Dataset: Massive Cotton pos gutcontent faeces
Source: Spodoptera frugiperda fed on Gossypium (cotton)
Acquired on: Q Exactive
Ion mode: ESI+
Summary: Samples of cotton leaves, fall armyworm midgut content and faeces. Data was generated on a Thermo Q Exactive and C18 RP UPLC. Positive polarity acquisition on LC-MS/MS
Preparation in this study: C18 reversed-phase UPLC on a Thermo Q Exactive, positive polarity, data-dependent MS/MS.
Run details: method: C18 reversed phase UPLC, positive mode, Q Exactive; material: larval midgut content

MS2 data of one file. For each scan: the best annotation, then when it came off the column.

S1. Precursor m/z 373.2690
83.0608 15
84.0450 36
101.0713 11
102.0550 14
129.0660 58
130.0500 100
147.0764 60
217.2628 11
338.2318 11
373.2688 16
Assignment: C19H37N2O5+; most likely C19H36N2O5 as [M+H]+. No structure assigned. RT 684 s.
Peaks: 83.0608 = C4H7N2+; 84.0450 = C4H6NO+; 101.0713 = C4H9N2O+; 102.0550 = C4H8NO2+; 129.0660 = C5H9N2O2+; 130.0500 = C5H8NO3+; 147.0764 = C5H11N2O3+; 373.2688 = precursor
Chance of each structure for C19H36N2O5 [M+H]+: 3-hydroxytetradecanoyl glutamine, CCCCCCCCCCCC(O)CC(=O)NC(CCC(N)=O)C(=O)O (in silico): 12%; none of these: 88%

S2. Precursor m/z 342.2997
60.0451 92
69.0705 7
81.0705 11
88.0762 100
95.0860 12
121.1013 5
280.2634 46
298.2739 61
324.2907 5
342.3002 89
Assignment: Ion formula probably C20H40NO3+. RT 690 s.
Peaks: 60.0451 = C2H6NO+; 69.0705 = C5H9+; 81.0705 = C6H9+; 88.0762 = C4H10NO+; 95.0860 = C7H11+; 121.1013 = C9H13+; 280.2634 = C18H34NO+ (loss of C2H6O2); 298.2739 = C18H36NO2+ (loss of C2H4O); 324.2907 = C20H38NO2+ (loss of H2O); 342.3002 = precursor

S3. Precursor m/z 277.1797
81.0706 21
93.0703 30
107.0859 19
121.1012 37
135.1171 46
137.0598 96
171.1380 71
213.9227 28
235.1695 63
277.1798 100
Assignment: Ion formula C17H25O3+; adduct and structure open. RT 731 s.
Peaks: 81.0706 = C6H9+ (loss of C11H16O3); 93.0703 = C7H9+ (loss of C10H16O3); 107.0859 = C8H11+ (loss of C9H14O3); 121.1012 = C9H13+ (loss of C8H12O3); 135.1171 = C10H15+ (loss of C7H10O3); 137.0598 = C8H9O2+ (loss of C9H16O); 171.1380 = C10H19O2+ (loss of C7H6O); 235.1695 = C15H23O2+ (loss of C2H2O); 277.1798 = precursor

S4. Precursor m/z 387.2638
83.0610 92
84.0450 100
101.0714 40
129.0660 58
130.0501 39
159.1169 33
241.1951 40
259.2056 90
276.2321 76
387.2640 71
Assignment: Ion formula probably C23H35N2O3+. RT 727 s.
Peaks: 83.0610 = C4H7N2+; 84.0450 = C4H6NO+; 101.0714 = C4H9N2O+; 129.0660 = C5H9N2O2+; 130.0501 = C5H8NO3+; 159.1169 = C12H15+; 241.1951 = C18H25+ (loss of C5H10N2O3); 259.2056 = C18H27O+ (loss of C5H8N2O2); 276.2321 = C18H30NO+ (loss of C5H5NO2); 387.2640 = precursor

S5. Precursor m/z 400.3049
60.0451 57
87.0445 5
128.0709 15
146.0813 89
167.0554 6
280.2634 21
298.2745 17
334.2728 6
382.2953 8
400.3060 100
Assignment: Ion formula C22H42NO5+; adduct and structure open. RT 676 s.
Peaks: 60.0451 = C2H6NO+; 87.0445 = C4H7O2+; 128.0709 = C6H10NO2+; 146.0813 = C6H12NO3+; 280.2634 = C18H34NO+ (loss of C4H8O4); 298.2745 = C18H36NO2+ (loss of C4H6O3); 382.2953 = C22H40NO4+ (loss of H2O); 400.3060 = precursor

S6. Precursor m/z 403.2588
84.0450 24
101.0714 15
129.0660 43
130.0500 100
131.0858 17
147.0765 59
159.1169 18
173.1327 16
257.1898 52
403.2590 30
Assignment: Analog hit: 3-hydroxylauroyl glutamine | CCCCCCCCCC(O)CC(=O)NC(CCC(N)=O)C(=O)O | [M+H-H2O]+ | delta +76.0313 | +C6H4. Ion formula C23H35N2O4+. The formula is firmer than the structure. RT 659 s.
Peaks: 84.0450 = C4H6NO+; 101.0714 = C4H9N2O+; 129.0660 = C5H9N2O2+; 130.0500 = C5H8NO3+; 131.0858 = C10H11+; 147.0765 = C5H11N2O3+; 159.1169 = C12H15+; 173.1327 = C13H17+; 257.1898 = C18H25O+ (loss of C5H10N2O3); 403.2590 = precursor

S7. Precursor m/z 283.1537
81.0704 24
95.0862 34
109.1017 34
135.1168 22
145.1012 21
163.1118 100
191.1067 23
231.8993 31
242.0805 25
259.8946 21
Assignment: C15H23O5+; most likely C15H22O5 as [M+H]+. No structure assigned. RT 613 s.
Peaks: 81.0704 = C6H9+; 95.0862 = C7H11+ (loss of C8H12O5); 109.1017 = C8H13+ (loss of C7H10O5); 135.1168 = C10H15+ (loss of C5H8O5); 145.1012 = C11H13+ (loss of C4H10O5); 163.1118 = C11H15O+ (loss of C4H8O4); 191.1067 = C12H15O2+ (loss of C3H8O3)

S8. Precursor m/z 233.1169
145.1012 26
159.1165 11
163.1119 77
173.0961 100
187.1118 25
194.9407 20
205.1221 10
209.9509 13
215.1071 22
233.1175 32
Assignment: Ion formula C14H17O3+; adduct and structure open. RT 613 s.
Peaks: 145.1012 = C11H13+ (loss of C3H4O3); 159.1165 = C12H15+ (loss of C2H2O3); 163.1119 = C11H15O+ (loss of C3H2O2); 173.0961 = C12H13O+ (loss of C2H4O2); 187.1118 = C13H15O+ (loss of CH2O2); 205.1221 = C13H17O2+ (loss of CO); 215.1071 = C14H15O2+ (loss of H2O); 233.1175 = precursor

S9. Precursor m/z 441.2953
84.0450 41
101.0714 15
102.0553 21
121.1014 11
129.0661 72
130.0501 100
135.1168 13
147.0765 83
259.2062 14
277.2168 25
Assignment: C23H41N2O6+; most likely C23H40N2O6 as [M+H]+. No structure assigned. Class: Carboxylic acids and derivatives. RT 675 s.
Peaks: 84.0450 = C4H6NO+; 101.0714 = C4H9N2O+; 102.0553 = C4H8NO2+; 121.1014 = C9H13+; 129.0661 = C5H9N2O2+; 130.0501 = C5H8NO3+; 135.1168 = C10H15+; 147.0765 = C5H11N2O3+; 259.2062 = C18H27O+ (loss of C5H14N2O5); 277.2168 = C18H29O2+ (loss of C5H12N2O4)

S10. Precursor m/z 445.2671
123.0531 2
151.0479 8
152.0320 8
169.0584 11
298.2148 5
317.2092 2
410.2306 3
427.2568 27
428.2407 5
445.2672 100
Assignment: C23H38N2NaO5+; most likely C23H38N2O5 as [M+Na]+. No structure assigned. RT 725 s.
Peaks: 123.0531 = C4H8N2NaO+; 151.0479 = C5H8N2NaO2+; 152.0320 = C5H7NNaO3+; 169.0584 = C5H10N2NaO3+; 298.2148 = C18H29NNaO+ (loss of C5H9NO4); 427.2568 = C23H36N2NaO4+ (loss of H2O); 428.2407 = C23H35NNaO5+ (loss of NH3); 445.2672 = precursor

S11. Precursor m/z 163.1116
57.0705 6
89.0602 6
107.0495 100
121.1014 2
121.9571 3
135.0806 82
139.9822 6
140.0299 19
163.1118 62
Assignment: Ion formula C11H15O+; adduct and structure open. RT 679 s.
Peaks: 57.0705 = C4H9+ (loss of C7H6O); 107.0495 = C7H7O+ (loss of C4H8); 135.0806 = C9H11O+ (loss of C2H4); 163.1118 = precursor
Chance of each structure for C11H16O2 [M+H-H2O]+: 1-(4-ethoxyphenyl)propan-1-ol, CCOc1ccc(C(O)CC)cc1: 18%; none of these: 82%

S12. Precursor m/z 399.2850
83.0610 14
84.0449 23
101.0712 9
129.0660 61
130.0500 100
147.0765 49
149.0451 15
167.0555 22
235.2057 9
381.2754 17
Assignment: C21H39N2O5+; most likely C21H38N2O5 as [M+H]+. No structure assigned. Class: Carboxylic acids and derivatives. RT 709 s.
Peaks: 83.0610 = C4H7N2+; 84.0449 = C4H6NO+; 101.0712 = C4H9N2O+; 129.0660 = C5H9N2O2+; 130.0500 = C5H8NO3+; 147.0765 = C5H11N2O3+; 149.0451 = C5H9O5+; 235.2057 = C16H27O+ (loss of C5H12N2O4); 381.2754 = C21H37N2O4+ (loss of H2O)

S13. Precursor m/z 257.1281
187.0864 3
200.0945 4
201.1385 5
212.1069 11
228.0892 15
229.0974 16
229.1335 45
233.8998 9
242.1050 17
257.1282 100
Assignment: Ion formula C15H17N2O2+; adduct and structure open. RT 663 s.
Peaks: 187.0864 = C11H11N2O+ (loss of C4H6O); 201.1385 = C13H17N2+ (loss of C2O2); 212.1069 = C14H14NO+ (loss of CH3NO); 228.0892 = C13H12N2O2+•; 229.0974 = C13H13N2O2+ (loss of C2H4); 229.1335 = C14H17N2O+ (loss of CO); 242.1050 = C14H14N2O2+•; 257.1282 = precursor

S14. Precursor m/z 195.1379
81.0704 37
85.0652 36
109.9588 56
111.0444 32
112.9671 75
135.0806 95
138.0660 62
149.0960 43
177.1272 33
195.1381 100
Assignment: Ion formula C12H19O2+; adduct and structure open. RT 636 s.
Peaks: 81.0704 = C6H9+ (loss of C6H10O2); 85.0652 = C5H9O+ (loss of C7H10O); 111.0444 = C6H7O2+ (loss of C6H12); 135.0806 = C9H11O+ (loss of C3H8O); 149.0960 = C10H13O+ (loss of C2H6O); 177.1272 = C12H17O+ (loss of H2O); 195.1381 = precursor

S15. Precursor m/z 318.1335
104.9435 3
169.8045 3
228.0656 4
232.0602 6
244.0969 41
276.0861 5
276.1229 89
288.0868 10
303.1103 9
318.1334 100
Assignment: Ion formula probably C17H20NO5+. RT 641 s.
Peaks: 228.0656 = C13H10NO3+ (loss of C4H10O2); 232.0602 = C12H10NO4+ (loss of C5H10O); 244.0969 = C14H14NO3+ (loss of C3H6O2); 276.1229 = C15H18NO4+ (loss of C2H2O); 288.0868 = C15H14NO5+ (loss of C2H6); 318.1334 = precursor

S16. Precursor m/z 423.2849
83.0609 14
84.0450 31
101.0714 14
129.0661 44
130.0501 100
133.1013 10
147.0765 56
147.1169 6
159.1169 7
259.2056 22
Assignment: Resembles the [M+H]+ spectrum of FA 18:3 amide of glutamine (m/z 407.2904); the precursor differs by +O. That gives C23H38N2O5 ([M+H]+). Probably an extra oxygen (hydroxylated or oxidized form); the site is not known. The formula is firmer than the structure. RT 725 s.
Peaks: 83.0609 = C4H7N2+; 84.0450 = C4H6NO+; 101.0714 = C4H9N2O+; 129.0661 = C5H9N2O2+; 130.0501 = C5H8NO3+; 133.1013 = C10H13+; 147.0765 = C5H11N2O3+; 147.1169 = C11H15+; 159.1169 = C12H15+; 259.2056 = C18H27O+ (loss of C5H12N2O4)

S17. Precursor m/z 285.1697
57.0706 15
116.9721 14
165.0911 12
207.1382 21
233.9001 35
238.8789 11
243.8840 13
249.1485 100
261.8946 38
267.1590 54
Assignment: C15H25O5+; most likely C15H24O5 as [M+H]+. No structure assigned. RT 687 s.
Peaks: 57.0706 = C4H9+; 165.0911 = C10H13O2+ (loss of C5H12O3); 207.1382 = C13H19O2+ (loss of C2H6O3); 249.1485 = C15H21O3+ (loss of 2 H2O); 267.1590 = C15H23O4+ (loss of H2O)
Chance of each structure for C15H24O5 [M+H]+: Dihydroartemisinin, CC1CCC2C(C)C(O)OC3OC4(C)CCC1C32OO4: 17%; CC1COC2OC3(C)CCC4C(C)C(O)CC1C24OO3: 3%; Acaciicolide C, CC1(C)CCC(=O)C2(C)OC3(O)CC12CCC3(O)CO: 3%; none of these: 77%

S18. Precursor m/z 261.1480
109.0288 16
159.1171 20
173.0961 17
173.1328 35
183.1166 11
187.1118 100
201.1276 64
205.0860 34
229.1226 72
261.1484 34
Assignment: Ion formula C16H21O3+; adduct and structure open. RT 689 s.
Peaks: 109.0288 = C6H5O2+ (loss of C10H16O); 159.1171 = C12H15+ (loss of C4H6O3); 173.0961 = C12H13O+ (loss of C4H8O2); 173.1328 = C13H17+ (loss of C3H4O3); 183.1166 = C14H15+ (loss of C2H6O3); 187.1118 = C13H15O+ (loss of C3H6O2); 201.1276 = C14H17O+ (loss of C2H4O2); 205.0860 = C12H13O3+ (loss of C4H8); 229.1226 = C15H17O2+ (loss of CH4O); 261.1484 = precursor

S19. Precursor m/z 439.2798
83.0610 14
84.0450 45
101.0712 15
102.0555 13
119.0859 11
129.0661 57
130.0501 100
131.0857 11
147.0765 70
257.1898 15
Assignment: Ion formula C23H39N2O6+; adduct and structure open. RT 658 s.
Peaks: 83.0610 = C4H7N2+; 84.0450 = C4H6NO+; 101.0712 = C4H9N2O+; 102.0555 = C4H8NO2+; 119.0859 = C9H11+; 129.0661 = C5H9N2O2+; 130.0501 = C5H8NO3+; 131.0857 = C10H11+; 147.0765 = C5H11N2O3+; 257.1898 = C18H25O+ (loss of C5H14N2O5)

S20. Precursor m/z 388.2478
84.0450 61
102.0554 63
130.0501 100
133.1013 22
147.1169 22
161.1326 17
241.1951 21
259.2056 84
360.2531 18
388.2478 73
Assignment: Ion formula C23H34NO4+; adduct and structure open. Class: Carboxylic acids and derivatives. RT 725 s.
Peaks: 84.0450 = C4H6NO+; 102.0554 = C4H8NO2+; 130.0501 = C5H8NO3+; 133.1013 = C10H13+; 147.1169 = C11H15+; 161.1326 = C12H17+; 241.1951 = C18H25+ (loss of C5H9NO4); 259.2056 = C18H27O+ (loss of C5H7NO3); 360.2531 = C22H34NO3+ (loss of CO); 388.2478 = precursor
